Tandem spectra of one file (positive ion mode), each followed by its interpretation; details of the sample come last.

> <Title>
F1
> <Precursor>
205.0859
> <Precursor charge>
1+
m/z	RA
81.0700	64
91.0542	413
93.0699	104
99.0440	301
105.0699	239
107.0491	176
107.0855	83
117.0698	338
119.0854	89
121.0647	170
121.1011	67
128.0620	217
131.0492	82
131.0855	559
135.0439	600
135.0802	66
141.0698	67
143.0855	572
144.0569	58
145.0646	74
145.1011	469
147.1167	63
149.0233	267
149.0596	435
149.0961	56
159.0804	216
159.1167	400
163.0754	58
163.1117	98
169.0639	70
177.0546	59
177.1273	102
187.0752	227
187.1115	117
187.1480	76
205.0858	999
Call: Fragment formulas: 149.0596 C9H9O2+, 143.0855 C11H11+, 135.0439 C8H7O2+, 131.0855 C10H11+. Composition C12H13O3+; not identified further. Estimated probability 1.00. RT 3.2 min.

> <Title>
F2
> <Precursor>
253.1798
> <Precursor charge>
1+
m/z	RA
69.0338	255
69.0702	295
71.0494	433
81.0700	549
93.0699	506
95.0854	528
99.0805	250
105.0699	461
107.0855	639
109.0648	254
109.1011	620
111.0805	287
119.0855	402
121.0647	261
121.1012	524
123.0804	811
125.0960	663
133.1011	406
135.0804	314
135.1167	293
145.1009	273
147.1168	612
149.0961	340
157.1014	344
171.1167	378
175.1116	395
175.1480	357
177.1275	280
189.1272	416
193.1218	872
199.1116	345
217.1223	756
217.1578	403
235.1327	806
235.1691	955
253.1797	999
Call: Fragment formulas: 235.1691 C15H23O2+, 193.1218 C12H17O2+, 125.0960 C8H13O+, 123.0804 C8H11O+, 109.1011 C8H13+, 107.0855 C8H11+. Composition C15H25O3+; not identified further. Estimated probability 1.00. RT 3.3 min.

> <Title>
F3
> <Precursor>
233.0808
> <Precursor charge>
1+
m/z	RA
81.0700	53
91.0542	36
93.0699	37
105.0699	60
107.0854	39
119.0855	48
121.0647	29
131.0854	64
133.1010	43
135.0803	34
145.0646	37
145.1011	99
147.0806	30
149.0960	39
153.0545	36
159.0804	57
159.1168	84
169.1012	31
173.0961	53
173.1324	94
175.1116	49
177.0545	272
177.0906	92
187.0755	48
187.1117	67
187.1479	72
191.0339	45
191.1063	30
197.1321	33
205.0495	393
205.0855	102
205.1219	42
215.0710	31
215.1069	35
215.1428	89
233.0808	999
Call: Main product ions: 205.0495 C11H9O4+, 177.0545 C10H9O3+. Composition C13H13O4+; not identified further. Estimated probability 0.99. RT 3.3 min.
Ranked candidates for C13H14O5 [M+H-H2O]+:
- COc1cc(O)c2c(=O)oc(CC(C)O)cc2c1: 32%
- not listed: 68%

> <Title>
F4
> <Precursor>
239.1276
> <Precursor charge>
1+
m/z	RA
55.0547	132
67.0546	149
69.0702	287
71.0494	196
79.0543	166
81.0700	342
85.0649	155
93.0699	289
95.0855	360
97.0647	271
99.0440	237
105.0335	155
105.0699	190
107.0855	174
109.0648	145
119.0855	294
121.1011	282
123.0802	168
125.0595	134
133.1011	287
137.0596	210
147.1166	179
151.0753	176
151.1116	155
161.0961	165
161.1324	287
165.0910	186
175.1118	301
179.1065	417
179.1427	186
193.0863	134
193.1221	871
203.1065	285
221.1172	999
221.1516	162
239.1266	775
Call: Peaks explained: 221.1172 C13H17O3+, 193.1221 C12H17O2+. Ion C13H19O4+, likely [M+H]+ of C13H18O4; structure open. Estimated probability 0.80. RT 3.3 min.

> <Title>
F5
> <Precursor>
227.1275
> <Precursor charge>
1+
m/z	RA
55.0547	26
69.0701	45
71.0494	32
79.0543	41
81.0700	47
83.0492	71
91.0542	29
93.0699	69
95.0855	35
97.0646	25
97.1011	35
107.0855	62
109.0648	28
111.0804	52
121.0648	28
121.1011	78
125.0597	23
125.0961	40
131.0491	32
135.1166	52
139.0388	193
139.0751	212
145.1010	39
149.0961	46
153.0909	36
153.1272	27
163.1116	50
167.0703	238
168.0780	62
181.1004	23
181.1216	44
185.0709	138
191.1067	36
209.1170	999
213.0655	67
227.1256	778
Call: Unassigned. RT 3.3 min.

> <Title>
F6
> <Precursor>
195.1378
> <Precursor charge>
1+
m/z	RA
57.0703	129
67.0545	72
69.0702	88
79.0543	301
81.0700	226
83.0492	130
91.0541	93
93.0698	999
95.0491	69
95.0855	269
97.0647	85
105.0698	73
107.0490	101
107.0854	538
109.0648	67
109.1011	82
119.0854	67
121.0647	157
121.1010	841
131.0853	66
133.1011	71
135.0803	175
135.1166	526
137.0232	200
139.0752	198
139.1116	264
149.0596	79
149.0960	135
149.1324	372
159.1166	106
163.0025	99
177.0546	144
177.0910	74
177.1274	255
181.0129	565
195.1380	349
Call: Peaks explained: 107.0854 C8H11+, 93.0698 C7H9+. Composition C12H19O2+; not identified further. Estimated probability 1.00. RT 3.3 min.

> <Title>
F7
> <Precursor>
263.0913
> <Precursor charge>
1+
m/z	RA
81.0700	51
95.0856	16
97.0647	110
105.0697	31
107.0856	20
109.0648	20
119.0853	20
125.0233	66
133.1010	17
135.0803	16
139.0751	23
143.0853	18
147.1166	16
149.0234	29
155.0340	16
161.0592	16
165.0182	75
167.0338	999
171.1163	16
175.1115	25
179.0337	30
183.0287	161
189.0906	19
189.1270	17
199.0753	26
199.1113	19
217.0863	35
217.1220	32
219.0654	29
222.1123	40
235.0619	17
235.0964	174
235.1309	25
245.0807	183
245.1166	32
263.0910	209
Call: Fragment formulas: 245.0807 C14H13O4+, 235.0964 C13H15O4+, 183.0287 C8H7O5+, 167.0338 C8H7O4+. Composition C14H15O5+; not identified further. Estimated probability 0.99. RT 3.4 min.

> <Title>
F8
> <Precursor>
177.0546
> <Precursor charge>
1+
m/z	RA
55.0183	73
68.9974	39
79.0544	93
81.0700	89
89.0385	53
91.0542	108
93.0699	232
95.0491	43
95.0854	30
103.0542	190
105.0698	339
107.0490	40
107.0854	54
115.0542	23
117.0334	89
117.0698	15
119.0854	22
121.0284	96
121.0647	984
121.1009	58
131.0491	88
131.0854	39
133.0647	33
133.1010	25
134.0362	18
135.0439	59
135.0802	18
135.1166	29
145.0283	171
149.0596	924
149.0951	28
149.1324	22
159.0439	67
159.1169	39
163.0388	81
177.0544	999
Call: Fragment formulas: 149.0596 C9H9O2+, 121.0647 C8H9O+. Composition C10H9O3+; not identified further. Estimated probability 1.00. RT 3.4 min.

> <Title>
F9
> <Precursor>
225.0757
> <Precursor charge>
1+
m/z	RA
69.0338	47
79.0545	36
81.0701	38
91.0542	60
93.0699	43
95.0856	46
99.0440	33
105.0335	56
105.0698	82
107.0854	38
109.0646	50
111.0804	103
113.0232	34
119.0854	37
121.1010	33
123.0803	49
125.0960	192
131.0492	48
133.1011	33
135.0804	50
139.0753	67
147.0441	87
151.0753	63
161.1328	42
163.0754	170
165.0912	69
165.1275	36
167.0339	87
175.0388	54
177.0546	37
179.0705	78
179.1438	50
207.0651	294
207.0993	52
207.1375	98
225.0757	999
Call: Assigned ions: 207.0651 C11H11O4+, 163.0754 C10H11O2+, 125.0960 C8H13O+. Ion C11H13O5+, likely [M+H]+ of C11H12O5; structure open. Estimated probability 0.82. RT 3.4 min.

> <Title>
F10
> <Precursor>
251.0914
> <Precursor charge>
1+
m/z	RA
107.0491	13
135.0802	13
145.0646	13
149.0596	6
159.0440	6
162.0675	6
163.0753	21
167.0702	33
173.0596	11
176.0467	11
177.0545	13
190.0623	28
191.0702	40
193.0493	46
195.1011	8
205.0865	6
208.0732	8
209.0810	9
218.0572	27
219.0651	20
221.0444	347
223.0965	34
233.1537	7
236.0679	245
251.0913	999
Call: Fragments: 223.0965 C12H15O4+, 221.0444 C11H9O5+, 193.0493 C10H9O4+, 191.0702 C11H11O3+, 167.0702 C9H11O3+, 163.0753 C10H11O2+. Ion C13H15O5+, likely [M+H]+ of C13H14O5; structure open. Estimated probability 0.95. RT 3.4 min.

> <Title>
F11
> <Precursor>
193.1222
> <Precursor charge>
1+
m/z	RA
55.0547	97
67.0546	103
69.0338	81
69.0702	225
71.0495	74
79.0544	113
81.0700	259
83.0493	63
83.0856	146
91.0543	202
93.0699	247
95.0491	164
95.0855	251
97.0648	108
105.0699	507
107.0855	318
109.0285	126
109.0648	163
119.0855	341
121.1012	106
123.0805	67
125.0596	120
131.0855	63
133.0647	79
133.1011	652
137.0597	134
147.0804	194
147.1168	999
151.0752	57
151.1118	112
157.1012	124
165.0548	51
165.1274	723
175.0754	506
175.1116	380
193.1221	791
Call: Assigned ions: 175.1116 C12H15O+, 165.1274 C11H17O+, 147.1168 C11H15+, 133.1011 C10H13+, 119.0855 C9H11+, 105.0699 C8H9+. Composition C12H17O2+; not identified further. Estimated probability 1.00. RT 3.4 min.

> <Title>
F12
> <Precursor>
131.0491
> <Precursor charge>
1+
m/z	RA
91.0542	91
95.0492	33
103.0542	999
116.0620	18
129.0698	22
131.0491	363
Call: Composition C9H7O+; not identified further. Estimated probability 1.00. RT 3.4 min.

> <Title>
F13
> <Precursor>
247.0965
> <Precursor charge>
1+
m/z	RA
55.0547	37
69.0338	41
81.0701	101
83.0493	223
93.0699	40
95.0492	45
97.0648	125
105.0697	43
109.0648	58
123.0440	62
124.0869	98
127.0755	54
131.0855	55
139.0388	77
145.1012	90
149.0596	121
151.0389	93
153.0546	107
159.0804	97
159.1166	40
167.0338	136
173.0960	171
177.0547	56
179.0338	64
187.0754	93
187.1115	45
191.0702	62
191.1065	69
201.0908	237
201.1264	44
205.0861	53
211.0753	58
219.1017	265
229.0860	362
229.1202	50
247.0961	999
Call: Fragments: 229.0860 C14H13O3+, 219.1017 C13H15O3+, 201.0908 C13H13O2+, 83.0493 C5H7O+. Composition C14H15O4+; not identified further. Estimated probability 1.00. RT 3.4 min.

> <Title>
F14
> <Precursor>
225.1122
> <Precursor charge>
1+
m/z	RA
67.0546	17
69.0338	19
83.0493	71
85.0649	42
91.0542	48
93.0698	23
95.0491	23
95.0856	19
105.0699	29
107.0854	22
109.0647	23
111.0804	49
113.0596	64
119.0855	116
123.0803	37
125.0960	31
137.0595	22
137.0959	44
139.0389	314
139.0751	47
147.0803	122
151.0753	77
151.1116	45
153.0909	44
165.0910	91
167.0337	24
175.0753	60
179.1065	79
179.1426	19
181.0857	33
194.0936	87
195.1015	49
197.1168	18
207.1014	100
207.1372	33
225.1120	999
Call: Peaks explained: 207.1014 C12H15O3+, 179.1065 C11H15O2+, 165.0910 C10H13O2+, 147.0803 C10H11O+, 139.0389 C7H7O3+, 119.0855 C9H11+. Composition C12H17O4+; not identified further. Estimated probability 1.00. RT 3.5 min.

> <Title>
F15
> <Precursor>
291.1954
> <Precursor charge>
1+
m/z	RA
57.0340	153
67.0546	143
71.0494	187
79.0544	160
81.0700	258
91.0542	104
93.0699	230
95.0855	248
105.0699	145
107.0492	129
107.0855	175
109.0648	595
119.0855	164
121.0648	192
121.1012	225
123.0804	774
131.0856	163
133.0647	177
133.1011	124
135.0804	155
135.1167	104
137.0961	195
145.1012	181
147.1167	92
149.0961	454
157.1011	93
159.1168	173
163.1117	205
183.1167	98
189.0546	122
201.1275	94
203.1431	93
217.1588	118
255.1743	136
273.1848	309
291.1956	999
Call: Main product ions: 123.0804 C8H11O+, 109.0648 C7H9O+. Composition C18H27O3+; not identified further. Estimated probability 1.00. RT 3.5 min.

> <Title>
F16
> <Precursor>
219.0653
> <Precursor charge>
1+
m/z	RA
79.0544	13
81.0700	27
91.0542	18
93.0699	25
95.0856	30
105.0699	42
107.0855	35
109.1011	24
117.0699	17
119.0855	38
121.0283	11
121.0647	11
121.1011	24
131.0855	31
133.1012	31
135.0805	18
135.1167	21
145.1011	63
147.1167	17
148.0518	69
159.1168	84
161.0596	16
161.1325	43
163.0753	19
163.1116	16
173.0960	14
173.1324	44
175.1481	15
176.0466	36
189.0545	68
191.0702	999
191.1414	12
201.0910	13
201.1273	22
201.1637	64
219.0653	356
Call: Main product ions: 191.0702 C11H11O3+, 189.0545 C11H9O3+, 105.0699 C8H9+. Ion formula probably C12H11O4+. Estimated probability 0.81. RT 3.5 min.

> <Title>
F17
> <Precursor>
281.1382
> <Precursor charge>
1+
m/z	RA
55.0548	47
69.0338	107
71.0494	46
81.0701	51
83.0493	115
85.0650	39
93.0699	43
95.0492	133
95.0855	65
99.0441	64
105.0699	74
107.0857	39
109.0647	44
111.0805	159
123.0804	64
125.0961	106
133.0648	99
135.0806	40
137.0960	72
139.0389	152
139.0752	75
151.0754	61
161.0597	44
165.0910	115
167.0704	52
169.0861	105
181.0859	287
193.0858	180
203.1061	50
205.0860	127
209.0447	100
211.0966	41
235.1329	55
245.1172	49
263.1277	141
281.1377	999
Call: Peaks explained: 193.0858 C11H13O3+, 181.0859 C10H13O3+, 139.0389 C7H7O3+, 111.0805 C7H11O+. Composition C15H21O5+; not identified further. Estimated probability 0.99. RT 3.5 min.

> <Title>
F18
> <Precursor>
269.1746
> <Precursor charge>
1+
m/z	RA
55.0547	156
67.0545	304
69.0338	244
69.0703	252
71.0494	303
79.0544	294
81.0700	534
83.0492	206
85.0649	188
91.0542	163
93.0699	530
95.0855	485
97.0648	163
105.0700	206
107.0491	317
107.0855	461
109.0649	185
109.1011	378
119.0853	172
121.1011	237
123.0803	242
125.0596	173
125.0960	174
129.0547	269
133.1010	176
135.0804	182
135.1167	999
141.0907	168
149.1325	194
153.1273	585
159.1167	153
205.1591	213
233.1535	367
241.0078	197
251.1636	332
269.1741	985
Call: Peaks explained: 153.1273 C10H17O+, 135.1167 C10H15+, 81.0700 C6H9+. Composition C15H25O4+; not identified further. Estimated probability 1.00. RT 3.5 min.

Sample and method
Source given for the study: environmental samples
Instrument: Q Exactive
Preparation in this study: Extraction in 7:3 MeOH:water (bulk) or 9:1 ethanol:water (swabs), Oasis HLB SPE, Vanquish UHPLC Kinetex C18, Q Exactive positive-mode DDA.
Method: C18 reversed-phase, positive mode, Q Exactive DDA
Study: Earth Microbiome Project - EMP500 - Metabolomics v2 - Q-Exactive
